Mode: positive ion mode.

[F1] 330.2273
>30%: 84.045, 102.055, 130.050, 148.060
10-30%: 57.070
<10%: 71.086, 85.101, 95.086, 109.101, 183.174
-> Level 2: glutamate dodecanoic acid | C17H31NO5 | [M+H]+ | CCCCCCCCCCCC(=O)NC(CCC(=O)O)C(=O)O Chain isomers are possible. Elutes at 299 s.
Assigned peaks: 183.174: C12H23O+ (loss of C5H9NO4) | 148.060: C5H10NO4+ (loss of C12H22O) | 130.050: C5H8NO3+ | 109.101: C8H13+ | 102.055: C4H8NO2+ | 95.086: C7H11+ | 85.101: C6H13+ | 84.045: C4H6NO+ | 71.086: C5H11+ | 57.070: C4H9+

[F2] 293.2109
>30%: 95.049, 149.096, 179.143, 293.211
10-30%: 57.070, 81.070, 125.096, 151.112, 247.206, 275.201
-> Ion formula C18H29O3+; adduct and structure open. Confidence 1.00. Elutes at 311 s.
Assigned peaks: 293.211: C18H29O3+ (precursor) | 275.201: C18H27O2+ (loss of H2O) | 247.206: C17H27O+ (loss of CH2O2) | 179.143: C12H19O+ (loss of C6H10O2) | 151.112: C10H15O+ (loss of C8H14O2) | 149.096: C10H13O+ (loss of C8H16O2) | 125.096: C8H13O+ (loss of C10H16O2) | 95.049: C6H7O+ (loss of C12H22O2) | 81.070: C6H9+ | 57.070: C4H9+

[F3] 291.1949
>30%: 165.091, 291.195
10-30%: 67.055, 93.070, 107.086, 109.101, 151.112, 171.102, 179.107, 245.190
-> Ion formula C18H27O3+; adduct and structure open. Confidence 0.98. Elutes at 312 s.
Assigned peaks: 291.195: C18H27O3+ (precursor) | 245.190: C17H25O+ (loss of CH2O2) | 179.107: C11H15O2+ (loss of C7H12O) | 171.102: C9H15O3+ (loss of C9H12) | 165.091: C10H13O2+ (loss of C8H14O) | 151.112: C10H15O+ (loss of C8H12O2) | 109.101: C8H13+ (loss of C10H14O3) | 107.086: C8H11+ (loss of C10H16O3) | 93.070: C7H9+ (loss of C11H18O3) | 67.055: C5H7+

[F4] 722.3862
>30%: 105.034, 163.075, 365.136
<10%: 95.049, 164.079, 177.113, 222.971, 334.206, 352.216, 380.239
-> No confident match or formula. Elutes at 317 s.

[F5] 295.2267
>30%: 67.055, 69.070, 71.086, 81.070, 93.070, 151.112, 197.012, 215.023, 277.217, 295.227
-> C18H31O3+; most likely C18H30O3 as [M+H]+. No structure assigned. Confidence 0.85. Elutes at 327 s.
Assigned peaks: 295.227: C18H31O3+ (precursor) | 277.217: C18H29O2+ (loss of H2O) | 151.112: C10H15O+ (loss of C8H16O2) | 93.070: C7H9+ | 81.070: C6H9+ | 71.086: C5H11+ | 69.070: C5H9+ | 67.055: C5H7+

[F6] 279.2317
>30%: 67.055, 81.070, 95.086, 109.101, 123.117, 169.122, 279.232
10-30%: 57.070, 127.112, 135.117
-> Ion formula C18H31O2+; adduct and structure open. Class: Fatty Acyls. Confidence 1.00. Elutes at 337 s.
Assigned peaks: 279.232: C18H31O2+ (precursor) | 169.122: C10H17O2+ (loss of C8H14) | 135.117: C10H15+ (loss of C8H16O2) | 127.112: C8H15O+ (loss of C10H16O) | 123.117: C9H15+ (loss of C9H16O2) | 109.101: C8H13+ (loss of C10H18O2) | 95.086: C7H11+ (loss of C11H20O2) | 81.070: C6H9+ (loss of C12H22O2) | 67.055: C5H7+ | 57.070: C4H9+

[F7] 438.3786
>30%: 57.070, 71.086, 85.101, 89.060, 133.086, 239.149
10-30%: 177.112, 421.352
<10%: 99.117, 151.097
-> C23H52NO6+; most likely C23H48O6 as [M+NH4]+. No structure assigned. Class: Organooxygen compounds. Confidence 0.99. Elutes at 348 s.
Assigned peaks: 421.352: C23H49O6+ (loss of NH3) | 239.149: C10H23O6+ (loss of C13H29N) | 151.097: C6H15O4+ | 99.117: C7H15+ | 85.101: C6H13+ | 71.086: C5H11+ | 57.070: C4H9+
Ranked candidates for C23H48O6 [M+NH4]+: 2-[2-[2-[2-(2-tridecoxyethoxy)ethoxy]ethoxy]ethoxy]ethanol, CCCCCCCCCCCCCOCCOCCOCCOCCOCCO 30% | none of these 70%

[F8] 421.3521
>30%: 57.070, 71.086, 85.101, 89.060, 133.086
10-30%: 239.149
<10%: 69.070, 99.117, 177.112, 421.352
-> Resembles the [M+H]+ spectrum of Laureth-5 (CCCCCCCCCCCCOCCOCCOCCOCCOCCO, m/z 407.3367); the precursor differs by +CH2. That gives C23H48O6 ([M+H]+). Suggests one more CH2 (methylated form or homolog). Treat the relationship as a lead only. Co-elutes with F7, which gives this ion as a fragment: possibly formed in the source. Elutes at 349 s.
Assigned peaks: 421.352: C23H49O6+ (precursor) | 239.149: C10H23O6+ (loss of C13H26) | 99.117: C7H15+ | 85.101: C6H13+ | 71.086: C5H11+ | 69.070: C5H9+ | 57.070: C4H9+

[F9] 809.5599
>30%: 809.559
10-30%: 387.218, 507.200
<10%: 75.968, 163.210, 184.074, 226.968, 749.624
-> Not annotated. Elutes at 355 s.

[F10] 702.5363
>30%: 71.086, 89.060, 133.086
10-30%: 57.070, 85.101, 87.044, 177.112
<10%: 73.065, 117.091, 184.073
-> C35H76NO12+; most likely C35H72O12 as [M+NH4]+. No structure assigned. Class: Organooxygen compounds. Confidence 0.96. Elutes at 359 s.
Assigned peaks: 177.112: C8H17O4+ | 133.086: C6H13O3+ | 117.091: C6H13O2+ | 89.060: C4H9O2+ | 87.044: C4H7O2+ | 85.101: C6H13+ | 73.065: C4H9O+ | 71.086: C5H11+ | 57.070: C4H9+
Ranked candidates for C35H72O12 [M+NH4]+: CCCCCCCCCCCCCOCCOCCOCCOCCOCCOCCOCCOCCOCCOCCOCCO 30% | CC(C)CCCCCCCCCCOCCOCCOCCOCCOCCOCCOCCOCCOCCOCCOCCO 8% | none of these 62%

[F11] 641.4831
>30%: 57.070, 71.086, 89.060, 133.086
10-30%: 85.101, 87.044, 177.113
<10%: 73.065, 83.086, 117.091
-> Ion formula C33H69O11+; adduct and structure open. Class: Organooxygen compounds. Confidence 0.99. Elutes at 361 s.
Assigned peaks: 177.113: C8H17O4+ | 133.086: C6H13O3+ | 117.091: C6H13O2+ | 89.060: C4H9O2+ | 87.044: C4H7O2+ | 85.101: C6H13+ | 73.065: C4H9O+ | 71.086: C5H11+ | 57.070: C4H9+

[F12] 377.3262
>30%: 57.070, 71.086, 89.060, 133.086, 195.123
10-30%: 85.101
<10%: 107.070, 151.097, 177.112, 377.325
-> Ion formula C21H45O5+; adduct and structure open. Class: Organooxygen compounds. Confidence 1.00. Elutes at 363 s.
Assigned peaks: 377.325: C21H45O5+ (precursor) | 195.123: C8H19O5+ (loss of C13H26) | 151.097: C6H15O4+ | 107.070: C4H11O3+ | 85.101: C6H13+ | 71.086: C5H11+ | 57.070: C4H9+

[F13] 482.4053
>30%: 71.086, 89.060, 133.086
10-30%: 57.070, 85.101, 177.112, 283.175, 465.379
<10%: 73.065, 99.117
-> C25H56NO7+; most likely C25H52O7 as [M+NH4]+. No structure assigned. Class: Organooxygen compounds. Confidence 1.00. Elutes at 363 s.
Assigned peaks: 465.379: C25H53O7+ (loss of NH3) | 283.175: C12H27O7+ (loss of C13H29N) | 85.101: C6H13+ | 73.065: C4H9O+ | 71.086: C5H11+ | 57.070: C4H9+
Ranked candidates for C25H52O7 [M+NH4]+: CCCCCCCCCCCCCOCCOCCOCCOCCOCCOCCO 30% | CC(C)CCCCCCCCCCOCCOCCOCCOCCOCCOCCO 11% | none of these 59%

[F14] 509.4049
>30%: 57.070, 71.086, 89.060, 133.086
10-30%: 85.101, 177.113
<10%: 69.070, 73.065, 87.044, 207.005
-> C27H57O8+; most likely C27H56O8 as [M+H]+. No structure assigned. Class: Organooxygen compounds. Confidence 0.99. Elutes at 364 s.
Assigned peaks: 85.101: C6H13+ | 71.086: C5H11+ | 69.070: C5H9+ | 57.070: C4H9+
Ranked candidates for C27H56O8 [M+H]+: CCCCCCCCCCCCCOCCOCCOCCOCCOCCOCCOCCO 30% | CC(C)CCCCCCCCCCOCCOCCOCCOCCOCCOCCOCCO 10% | none of these 60%

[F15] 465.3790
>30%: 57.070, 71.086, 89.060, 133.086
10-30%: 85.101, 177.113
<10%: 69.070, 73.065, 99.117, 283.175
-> C25H53O7+; most likely C25H52O7 as [M+H]+. No structure assigned. Class: Organooxygen compounds. Confidence 0.97. Elutes at 365 s.
Assigned peaks: 283.175: C12H27O7+ (loss of C13H26) | 85.101: C6H13+ | 73.065: C4H9O+ | 71.086: C5H11+ | 57.070: C4H9+
Ranked candidates for C25H52O7 [M+H]+: CCCCCCCCCCCCCOCCOCCOCCOCCOCCOCCO 30% | CC(C)CCCCCCCCCCOCCOCCOCCOCCOCCOCCO 12% | none of these 58%

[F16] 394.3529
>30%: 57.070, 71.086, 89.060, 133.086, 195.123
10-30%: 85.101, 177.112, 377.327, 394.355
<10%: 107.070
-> C21H48NO5+; most likely C21H44O5 as [M+NH4]+. No structure assigned. Class: Organooxygen compounds. Confidence 0.99. Elutes at 366 s.
Assigned peaks: 394.355: C21H48NO5+ (precursor) | 377.327: C21H45O5+ (loss of NH3) | 195.123: C8H19O5+ (loss of C13H29N) | 107.070: C4H11O3+ | 85.101: C6H13+ | 71.086: C5H11+ | 57.070: C4H9+
Ranked candidates for C21H44O5 [M+NH4]+: 2-[2-[2-(2-tridecoxyethoxy)ethoxy]ethoxy]ethanol, CCCCCCCCCCCCCOCCOCCOCCOCCO 30% | 2-[2-[2-[2-(11-methyldodecoxy)ethoxy]ethoxy]ethoxy]ethanol, CC(C)CCCCCCCCCCOCCOCCOCCOCCO 5% | none of these 65%

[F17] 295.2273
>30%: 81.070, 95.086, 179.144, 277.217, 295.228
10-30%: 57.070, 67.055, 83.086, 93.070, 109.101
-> C18H31O3+; most likely C18H30O3 as [M+H]+. No structure assigned. Confidence 0.94. Elutes at 371 s.
Assigned peaks: 295.228: C18H31O3+ (precursor) | 277.217: C18H29O2+ (loss of H2O) | 179.144: C12H19O+ (loss of C6H12O2) | 109.101: C8H13+ (loss of C10H18O3) | 95.086: C7H11+ | 93.070: C7H9+ | 83.086: C6H11+ | 81.070: C6H9+ | 67.055: C5H7+ | 57.070: C4H9+

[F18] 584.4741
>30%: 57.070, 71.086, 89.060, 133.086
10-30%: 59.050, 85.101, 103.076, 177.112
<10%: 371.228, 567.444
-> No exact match. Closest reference: Polidocanol, CCCCCCCCCCCCOCCOCCOCCOCCOCCOCCOCCOCCOCCO ([M+NH4]+ 600.4681), shifted by -15.9949 (-O). Formula C30H62O9, [M+NH4]+. Reads as one oxygen fewer (a deoxy form). Treat the relationship as a lead only. Elutes at 373 s.
Assigned peaks: 177.112: C8H17O4+ | 133.086: C6H13O3+ | 89.060: C4H9O2+ | 85.101: C6H13+ | 71.086: C5H11+ | 57.070: C4H9+

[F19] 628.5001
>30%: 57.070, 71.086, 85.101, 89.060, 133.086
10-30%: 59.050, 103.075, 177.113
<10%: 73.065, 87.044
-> C32H70NO10+; most likely C32H66O10 as [M+NH4]+. No structure assigned. Class: Organooxygen compounds. Confidence 0.95. Elutes at 373 s.
Assigned peaks: 177.113: C8H17O4+ | 133.086: C6H13O3+ | 103.075: C5H11O2+ | 89.060: C4H9O2+ | 87.044: C4H7O2+ | 85.101: C6H13+ | 73.065: C4H9O+ | 71.086: C5H11+ | 59.050: C3H7O+ | 57.070: C4H9+
Ranked candidates for C32H66O10 [M+NH4]+: CCCCCCCCCCCCCCOCCOCCOCCOCCOCCOCCOCCOCCOCCO 50% | none of these 50%

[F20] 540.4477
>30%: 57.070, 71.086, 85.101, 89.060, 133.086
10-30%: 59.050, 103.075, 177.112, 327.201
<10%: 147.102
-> C28H62NO8+; most likely C28H58O8 as [M+NH4]+. No structure assigned. Class: Organooxygen compounds. Confidence 0.98. Elutes at 374 s.
Assigned peaks: 327.201: C14H31O8+ | 147.102: C7H15O3+ | 103.075: C5H11O2+ | 85.101: C6H13+ | 71.086: C5H11+ | 59.050: C3H7O+ | 57.070: C4H9+
Ranked candidates for C28H58O8 [M+NH4]+: CCCCCCCCCCCCCCOCCOCCOCCOCCOCCOCCOCCO 48% | none of these 52%

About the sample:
Source: Homo sapiens
Instrument: Q Exactive
Extract: methanol-water (4:1)
Material: saliva swab
Treatment: bacteriophage therapy with antibiotics
Clinical group: Staphylococcus aureus device infection
Method: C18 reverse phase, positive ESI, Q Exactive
Time: day 18
Project: Bacteriophage
Keywords: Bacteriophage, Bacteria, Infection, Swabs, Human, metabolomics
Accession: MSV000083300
